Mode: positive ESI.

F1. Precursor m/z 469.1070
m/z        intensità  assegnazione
469.1063   100        C16H18FN8O6S+ precursor
451.0952   78         C16H16FN8O5S+
319.0483   34
379.0695   30         C16H8FN8O3+
452.0983   23
327.0786   15
433.0828   14         C16H14FN8O4S+
434.0920   13         C16H15FN8O4S+•
467.2244   13
467.1830   11
118.0594   11
297.0649   8
320.0540   8
349.0606   7
415.0734   7          C16H12FN8O3S+
380.0785   6          C10H15FN7O6S+
247.1144   6
143.0109   6
267.1119   6          C9H12FN8O+
207.0764   5
390.1898   5
131.0627   5
466.2576   5
169.0822   5
419.0578   5
276.1423   5
203.1268   5
133.0238   5
Call: Formula C16H17FN8O6S ([M+H]+), rings plus double bonds: 12. No structure assigned. Observed at 179 s.

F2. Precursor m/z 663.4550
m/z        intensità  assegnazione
495.2634   100
551.3268   61         C34H48O4P+
439.1978   35
496.2661   34
607.3914   31         C38H56O4P+
552.3306   24
608.3937   13
663.4567   10         C42H64O4P+ precursor
440.2027   9
383.1352   7
497.2686   5
553.3364   4
609.3976   3
384.1378   2
Call: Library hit: Tris(2,4-di-tert-butylphenyl)phosphate; C42H63O4P; [M+H]+; c1(C(C)(C)C)cc(C(C)(C)C)ccc1OP(=O)(Oc1ccc(C(C)(C)C)cc1C(C)(C)C)Oc1ccc(C(C)(C)C)cc1C(C)(C)C. Compound class: Organic phosphoric acids and derivatives. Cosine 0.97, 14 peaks. Observed at 499 s.

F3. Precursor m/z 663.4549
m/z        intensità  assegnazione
495.2631   100
551.3269   63         C34H48O4P+
607.3903   36         C38H56O4P+
496.2657   34
439.1986   33
552.3301   23
608.3937   15
663.4543   11         C42H64O4P+ precursor
440.2031   10
383.1334   9
497.2715   5
553.3333   5
609.3972   4
Call: Neutral formula C42H63O4P ([M+H]+); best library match Tris(2,4-di-tert-butylphenyl)phosphate, SMILES CC(C)(C)c1ccc(OP(=O)(Oc2ccc(C(C)(C)C)cc2C(C)(C)C)Oc2ccc(C(C)(C)C)cc2C(C)(C)C)c(C(C)(C)C)c1. Stereochemistry is not determined. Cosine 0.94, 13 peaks. Observed at 500 s.

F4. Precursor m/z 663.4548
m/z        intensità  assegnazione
495.2628   100
551.3271   61         C34H48O4P+
439.1988   38
496.2667   32
607.3911   32         C38H56O4P+
552.3303   25
608.3948   15
440.2029   10
663.4559   8          C42H64O4P+ precursor
383.1344   8
497.2722   6
553.3342   4
384.1371   3
609.3985   3
Call: [M+H]+, C42H63O4P, CC(C)(C)c1ccc(OP(=O)(Oc2ccc(C(C)(C)C)cc2C(C)(C)C)Oc2ccc(C(C)(C)C)cc2C(C)(C)C)c(C(C)(C)C)c1, Tris(2,4-di-tert-butylphenyl)phosphate [level 2]. Compound class: Organic phosphoric acids and derivatives. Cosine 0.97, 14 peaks. Observed at 503 s.

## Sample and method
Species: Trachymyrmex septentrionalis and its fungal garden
MS platform: impact HD
Latitude and longitude as deposited: 34.93 N, 79.35 W
Material: fungus garden
Extract: dichloromethane:methanol 2:1
Project: Trachymyrmex septentrionalis fungus gardens - NJ2017-NC2019
Accession: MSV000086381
